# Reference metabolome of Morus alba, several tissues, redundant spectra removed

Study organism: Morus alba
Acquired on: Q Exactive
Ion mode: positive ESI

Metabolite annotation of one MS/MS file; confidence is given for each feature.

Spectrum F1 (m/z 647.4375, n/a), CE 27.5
56.050;7 C3H6N+,
58.066;3,
67.055;2,
74.061;33 C3H8NO+,
81.070;2,
84.045;2,
86.097;100 C5H12N+,
95.086;2,
105.070;2,
120.081;20 C8H10N+,
152.107;4,
166.086;12 C9H12NO2+,
187.145;3,
215.139;7 C10H19N2O3+,
249.123;3,
267.134;22 C13H19N2O4+,
362.206;6,
381.311;9 C22H41N2O3+,
436.353;4,
464.350;2,
482.356;4,
629.423;4
ID: C35H59N4O7+; most likely C35H58N4O7 as [M+H]+. No structure assigned. Class: Polypeptides. Confidence 0.99.

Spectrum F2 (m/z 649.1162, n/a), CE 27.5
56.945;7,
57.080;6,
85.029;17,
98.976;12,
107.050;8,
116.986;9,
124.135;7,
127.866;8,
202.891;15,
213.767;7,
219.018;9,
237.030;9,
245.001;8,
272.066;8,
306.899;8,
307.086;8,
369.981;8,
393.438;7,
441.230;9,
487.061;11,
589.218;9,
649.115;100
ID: No annotation.

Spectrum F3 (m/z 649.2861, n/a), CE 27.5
124.076;63 C7H10NO+,
146.060;17 C9H8NO+,
172.039;20 C10H6NO2+,
174.055;18 C10H8NO2+,
176.071;12 C10H10NO2+,
204.066;33 C11H10NO3+,
206.081;13 C11H12NO3+,
243.113;26 C14H15N2O2+,
269.128;11 C16H17N2O2+,
285.123;23 C16H17N2O3+,
297.123;34 C17H17N2O3+,
303.134;69 C16H19N2O4+,
315.134;19 C17H19N2O4+,
329.151;12 C18H21N2O4+,
386.149;12 C23H20N3O3+,
387.156;16 C20H23N2O6+,
415.152;21 C21H23N2O7+,
416.160;27 C24H22N3O4+,
474.165;38 C26H24N3O6+,
475.174;24 C26H25N3O6+•,
581.239;12 C33H33N4O6+ loss of CH8O3,
599.250;100 C33H35N4O7+ loss of CH6O2
ID: C34H41N4O9+; most likely C34H40N4O9 as [M+H]+. No structure assigned. Class: Tetrapyrroles and derivatives. Confidence 0.94.

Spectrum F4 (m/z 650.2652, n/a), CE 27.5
69.899;25,
91.055;13 C7H7+,
95.050;38 C6H7O+,
105.071;14 C8H9+,
106.042;15 C7H6O+•,
107.050;14 C7H7O+,
121.065;19 C8H9O+,
123.044;58 C7H7O2+,
133.065;15 C9H9O+,
140.047;11 C7H8O3+•,
149.060;30 C9H9O2+,
155.070;33 C8H11O3+,
161.060;22 C10H9O2+,
163.039;22 C9H7O3+,
167.070;38 C9H11O3+,
177.055;22 C10H9O3+,
181.086;17 C10H13O3+,
183.066;51 C9H11O4+,
193.086;46 C11H13O3+,
195.065;24 C10H11O4+,
209.081;100 C11H13O4+,
225.076;23 C11H13O5+
ID: C28H44NO16+; most likely C28H40O16 as [M+NH4]+. No structure assigned. Confidence 0.97.

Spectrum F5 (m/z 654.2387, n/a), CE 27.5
69.034;26 C4H5O+,
81.034;33 C5H5O+,
85.029;64 C4H5O2+,
87.008;22 C3H3O3+,
97.029;23 C5H5O2+,
109.029;26 C6H5O2+,
127.039;36 C6H7O3+,
137.060;89 C8H9O2+,
145.065;29 C10H9O+,
160.052;17 C10H8O2+•,
167.071;43 C9H11O3+,
173.060;46 C11H9O2+,
175.075;100 C11H11O2+,
187.075;44 C12H11O2+,
190.062;21 C11H10O3+•,
205.086;99 C12H13O3+,
217.086;41 C13H13O3+,
235.096;49 C13H15O4+,
257.081;24 C15H13O4+,
265.107;37 C14H17O5+,
353.139;18 C21H21O5+,
371.150;40 C21H23O6+
ID: C30H40NO15+; most likely C30H36O15 as [M+NH4]+. No structure assigned. Class: Lignan glycosides. Confidence 0.99.

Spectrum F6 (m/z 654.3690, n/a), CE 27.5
67.055;7 C5H7+,
69.034;15 C4H5O+,
70.066;12 C4H8N+,
81.034;7 C5H5O+,
81.070;8 C6H9+,
85.029;32 C4H5O2+,
95.086;8 C7H11+,
97.029;12 C5H5O2+,
98.097;4 C6H12N+,
109.029;6 C6H5O2+,
127.039;7 C6H7O3+,
250.253;26 C17H32N+,
252.232;15 C16H30NO+,
268.263;9 C17H34NO+,
276.233;6 C18H30NO+,
294.242;7 C18H32NO2+,
312.253;34 C18H34NO3+,
330.264;37 C18H36NO4+,
456.296;5 C24H42NO7+,
474.307;10 C24H44NO8+,
492.316;12 C24H46NO9+,
654.369;100 C30H56NO14+ (precursor)
ID: Composition C30H56NO14+; not identified further. Class: Fatty Acyls. Confidence 0.98.

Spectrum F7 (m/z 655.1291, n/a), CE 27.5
137.023;12 C7H5O3+,
147.044;2,
203.034;13 C11H7O4+,
207.029;3,
215.034;4,
243.029;6 C13H7O5+,
263.070;2,
271.024;2,
287.053;2,
289.034;4,
291.065;2,
319.060;3,
347.055;2,
365.065;2,
389.066;2,
393.060;29 C21H13O8+,
419.076;9 C23H15O8+,
421.055;100 C22H13O9+,
422.058;2,
445.055;6 C24H13O9+,
463.066;21 C24H15O10+,
481.076;3
ID: C31H27O16+; most likely C31H26O16 as [M+H]+. No structure assigned. Confidence 0.75.

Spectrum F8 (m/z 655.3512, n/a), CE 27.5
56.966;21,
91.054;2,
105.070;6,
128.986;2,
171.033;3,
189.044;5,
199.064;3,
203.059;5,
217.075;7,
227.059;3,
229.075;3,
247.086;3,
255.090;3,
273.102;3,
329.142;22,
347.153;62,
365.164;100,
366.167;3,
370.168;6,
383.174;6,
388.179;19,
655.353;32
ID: Not annotated.

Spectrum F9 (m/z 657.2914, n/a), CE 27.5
423.219;27 C27H27N4O+,
435.222;9,
451.208;10,
461.238;11,
479.253;11,
493.214;11 C31H29N2O4+,
494.273;10,
495.234;19,
508.247;20,
509.260;16,
510.264;16 C33H36NO4+,
511.275;19,
521.260;9,
537.250;30,
538.258;17,
553.285;16 C35H39NO5+•,
581.275;38 C34H37N4O5+ loss of C2H4O3,
583.256;10 C33H35N4O6+ loss of C3H6O2,
597.270;62 C34H37N4O6+ loss of C2H4O2,
598.276;15,
613.301;84 C35H41N4O6+ loss of CO2,
625.265;100 C35H37N4O7+ loss of CH4O
ID: C36H41N4O8+; most likely C36H40N4O8 as [M+H]+. No structure assigned. Class: Tetrapyrroles and derivatives. Confidence 0.91.

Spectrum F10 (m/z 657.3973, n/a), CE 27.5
55.055;1 C4H7+,
56.966;2,
67.055;2 C5H7+,
79.055;1 C6H7+,
81.071;2 C6H9+,
85.029;1 C4H5O2+,
91.055;2 C7H7+,
93.070;2 C7H9+,
95.049;1 C6H7O+,
95.861;1,
105.070;2 C8H9+,
107.086;1 C8H11+,
221.278;1,
275.202;1,
331.187;1,
347.153;2,
349.199;10 C18H30NaO5+,
365.200;4,
588.330;1,
597.198;2,
639.375;2,
657.396;100 C36H58NaO9+ (precursor)
ID: Composition C36H58NaO9+; not identified further. Confidence 0.98.

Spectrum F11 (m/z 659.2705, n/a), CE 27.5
93.070;7 C7H9+,
120.081;7 C8H10N+,
122.060;7 C7H8NO+,
136.076;8 C8H10NO+,
138.091;9 C8H12NO+,
151.076;7 C9H11O2+,
163.039;22 C9H7O3+,
166.086;11 C9H12NO2+,
172.039;28 C10H6NO2+,
181.049;14 C9H9O4+,
190.050;8 C10H8NO3+,
198.091;24 C13H12NO+,
204.065;39 C11H10NO3+,
215.118;19 C13H15N2O+,
243.113;100 C14H15N2O2+,
285.123;98 C16H17N2O3+,
303.134;82 C16H19N2O4+,
325.119;7 C18H17N2O4+,
365.140;7,
627.244;9 C34H35N4O8+ loss of CH4O,
641.262;12 C35H37N4O8+ loss of H2O,
659.267;10 C35H39N4O9+ (precursor)
ID: C35H39N4O9+; most likely C35H38N4O9 as [M+H]+. No structure assigned. Class: Tetrapyrroles and derivatives. Confidence 0.91.
Chance of each structure for C35H38N4O9 [M+H]+: 10% COC(=O)C1C(=O)c2c([nH]c(Cc3[nH]c(C=O)c(C)c3CCO)c2C)C1c1[nH]c(C=C2NC(=O)C(C3CO3)=C2C)c(C)c1CCC(=O)O (in silico); 90% other

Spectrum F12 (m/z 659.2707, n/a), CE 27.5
108.081;20,
124.076;18,
136.076;17 C8H10NO+,
138.091;17 C8H12NO+,
166.086;19 C9H12NO2+,
172.039;43 C10H6NO2+,
190.050;32 C10H8NO3+,
204.066;67 C11H10NO3+,
243.113;20 C14H15N2O2+,
285.123;30 C16H17N2O3+,
303.134;38 C16H19N2O4+,
325.118;31 C18H17N2O4+,
373.139;16 C19H21N2O6+,
386.150;19 C23H20N3O3+,
414.144;19 C24H20N3O4+,
415.153;33 C24H21N3O4+•,
432.156;19 C24H22N3O5+,
462.166;23 C25H24N3O6+,
474.166;69 C26H24N3O6+,
585.234;14 C32H33N4O7+ loss of C3H6O2,
609.236;16 C34H33N4O7+ loss of CH6O2,
627.245;100 C34H35N4O8+ loss of CH4O
ID: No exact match. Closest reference: Ep-PxB-6, C=CC1=C(C)C(=Cc2[nH]c(C3c4[nH]c(Cc5[nH]c(C=O)c(C)c5CCO)c(C)c4C(=O)C3C(=O)OC)c(CCC(=O)O)c2C)NC1=O ([M+H]+ 643.2762), shifted by +15.9949 (+O). (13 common, 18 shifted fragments) Likely C35H38N4O9, observed as [M+H]+. Probably an extra oxygen (hydroxylated or oxidized form); the site is not known. The formula is firmer than the structure.

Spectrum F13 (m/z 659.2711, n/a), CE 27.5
120.081;8,
136.076;9 C8H10NO+,
138.091;8 C8H12NO+,
144.044;11,
166.086;11 C9H12NO2+,
172.039;50 C10H6NO2+,
190.050;10 C10H8NO3+,
204.065;100 C11H10NO3+,
243.113;10 C14H15N2O2+,
285.124;9 C16H17N2O3+,
303.134;26 C16H19N2O4+,
325.119;8 C18H17N2O4+,
357.145;17 C19H21N2O5+,
386.150;8 C23H20N3O3+,
414.144;10,
415.152;17 C24H21N3O4+•,
432.154;11 C21H24N2O8+•,
462.165;14 C25H24N3O6+,
474.166;38 C26H24N3O6+,
506.192;11 C27H28N3O7+,
609.233;8,
627.244;56 C34H35N4O8+ loss of CH4O
ID: Level 3: related to the [M+H]+ ion of Ep-PxB-6, C=CC1=C(C)C(=Cc2[nH]c(C3c4[nH]c(Cc5[nH]c(C=O)c(C)c5CCO)c(C)c4C(=O)C3C(=O)OC)c(CCC(=O)O)c2C)NC1=O, with +O (+15.9949 Da). (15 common, 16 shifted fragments) That gives C35H38N4O9 ([M+H]+). The scaffold is a hypothesis.

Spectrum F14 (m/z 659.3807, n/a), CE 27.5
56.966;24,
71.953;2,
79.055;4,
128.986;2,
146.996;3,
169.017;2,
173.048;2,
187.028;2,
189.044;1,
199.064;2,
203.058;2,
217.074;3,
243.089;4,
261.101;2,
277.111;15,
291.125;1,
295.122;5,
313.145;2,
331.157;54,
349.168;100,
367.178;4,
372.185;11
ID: No annotation.

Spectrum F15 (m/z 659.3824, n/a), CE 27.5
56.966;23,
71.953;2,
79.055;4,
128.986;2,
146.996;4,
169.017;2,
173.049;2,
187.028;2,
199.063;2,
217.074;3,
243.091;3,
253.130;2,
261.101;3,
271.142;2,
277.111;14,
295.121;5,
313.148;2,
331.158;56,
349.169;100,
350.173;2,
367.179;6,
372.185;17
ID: No annotation.

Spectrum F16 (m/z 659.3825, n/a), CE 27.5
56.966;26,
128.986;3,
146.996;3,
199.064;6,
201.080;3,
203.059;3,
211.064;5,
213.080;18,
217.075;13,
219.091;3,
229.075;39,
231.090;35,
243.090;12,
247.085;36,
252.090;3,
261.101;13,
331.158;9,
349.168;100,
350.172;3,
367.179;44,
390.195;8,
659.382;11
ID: Unassigned.

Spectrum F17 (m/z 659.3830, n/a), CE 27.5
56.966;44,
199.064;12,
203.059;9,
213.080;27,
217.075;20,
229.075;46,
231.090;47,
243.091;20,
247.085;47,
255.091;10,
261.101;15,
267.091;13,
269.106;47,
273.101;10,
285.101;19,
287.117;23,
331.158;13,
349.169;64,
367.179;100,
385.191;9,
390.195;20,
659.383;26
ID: Unknown.

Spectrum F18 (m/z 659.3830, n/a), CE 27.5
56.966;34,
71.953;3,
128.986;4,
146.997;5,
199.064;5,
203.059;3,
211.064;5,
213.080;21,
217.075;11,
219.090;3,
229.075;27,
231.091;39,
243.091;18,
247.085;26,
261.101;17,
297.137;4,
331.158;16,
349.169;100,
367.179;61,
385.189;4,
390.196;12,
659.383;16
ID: Unassigned.

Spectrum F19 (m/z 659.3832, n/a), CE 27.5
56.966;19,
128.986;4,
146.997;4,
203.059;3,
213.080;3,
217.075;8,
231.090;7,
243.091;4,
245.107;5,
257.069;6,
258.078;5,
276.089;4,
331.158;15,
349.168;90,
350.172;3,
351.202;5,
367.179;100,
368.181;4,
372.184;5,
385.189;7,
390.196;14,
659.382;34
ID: Not annotated.

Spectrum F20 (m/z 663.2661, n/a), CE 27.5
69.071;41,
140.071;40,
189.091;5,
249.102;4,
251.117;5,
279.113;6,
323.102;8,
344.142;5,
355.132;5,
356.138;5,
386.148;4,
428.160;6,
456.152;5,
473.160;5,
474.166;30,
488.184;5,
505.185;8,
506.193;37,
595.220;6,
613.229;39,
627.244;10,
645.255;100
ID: No confident match or formula.

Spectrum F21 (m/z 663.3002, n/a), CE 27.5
67.055;87 C5H7+,
69.071;59 C5H9+,
79.055;95 C6H7+,
81.034;38 C5H5O+,
81.070;60 C6H9+,
91.055;81 C7H7+,
93.070;92 C7H9+,
95.050;44 C6H7O+,
95.086;56 C7H11+,
105.070;55 C8H9+,
107.049;52 C7H7O+,
107.086;62 C8H11+,
109.101;45 C8H13+,
119.086;44 C9H11+,
135.080;40 C9H11O+,
149.096;49 C10H13O+,
163.039;75 C9H7O3+,
273.185;37 C18H25O2+,
291.195;93 C18H27O3+,
417.207;79,
435.216;100 C27H31O5+,
453.226;55
ID: Composition C34H47O13+; not identified further. Confidence 0.95.

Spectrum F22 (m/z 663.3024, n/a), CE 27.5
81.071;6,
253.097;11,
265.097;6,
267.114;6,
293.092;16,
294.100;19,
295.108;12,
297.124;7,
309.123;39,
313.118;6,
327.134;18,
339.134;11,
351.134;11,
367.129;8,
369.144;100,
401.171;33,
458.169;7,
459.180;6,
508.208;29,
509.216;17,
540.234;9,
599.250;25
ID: Unassigned.

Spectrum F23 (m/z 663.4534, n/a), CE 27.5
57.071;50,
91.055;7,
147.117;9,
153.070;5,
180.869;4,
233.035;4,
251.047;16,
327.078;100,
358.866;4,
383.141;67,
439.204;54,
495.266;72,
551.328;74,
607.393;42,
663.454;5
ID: Not annotated.

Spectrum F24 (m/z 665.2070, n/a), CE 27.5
69.034;3,
81.034;3,
85.029;5 C4H5O2+,
107.050;2,
109.029;2,
115.055;3,
117.070;6 C9H9+,
123.044;6 C7H7O2+,
124.052;2,
127.039;3,
145.065;11 C10H9O+,
155.060;3,
167.070;100 C9H11O3+,
173.060;19 C11H9O2+,
181.050;25 C9H9O4+,
205.086;5 C12H13O3+,
233.081;5 C13H13O4+,
235.097;4,
387.144;12 C21H23O7+,
399.143;3,
417.154;19 C22H25O8+,
665.207;16 C31H37O16+ (precursor)
ID: C31H37O16+; most likely C31H36O16 as [M+H]+. No structure assigned. Class: Lignan glycosides. Confidence 0.71.

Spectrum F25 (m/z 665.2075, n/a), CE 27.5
69.034;4,
78.047;2,
81.034;3,
85.029;5 C4H5O2+,
115.055;3,
117.070;6 C9H9+,
123.044;6 C7H7O2+,
124.052;2,
127.039;2,
145.065;10 C10H9O+,
155.060;3,
167.070;100 C9H11O3+,
173.060;18 C11H9O2+,
181.049;25 C9H9O4+,
205.086;5 C12H13O3+,
233.081;5 C13H13O4+,
235.096;5 C13H15O4+,
387.143;11 C21H23O7+,
399.143;4 C22H23O7+,
417.154;23 C22H25O8+,
476.181;2,
665.205;14 C31H37O16+ (precursor)
ID: C31H37O16+; most likely C31H36O16 as [M+H]+. No structure assigned. Class: Lignan glycosides. Confidence 0.70.
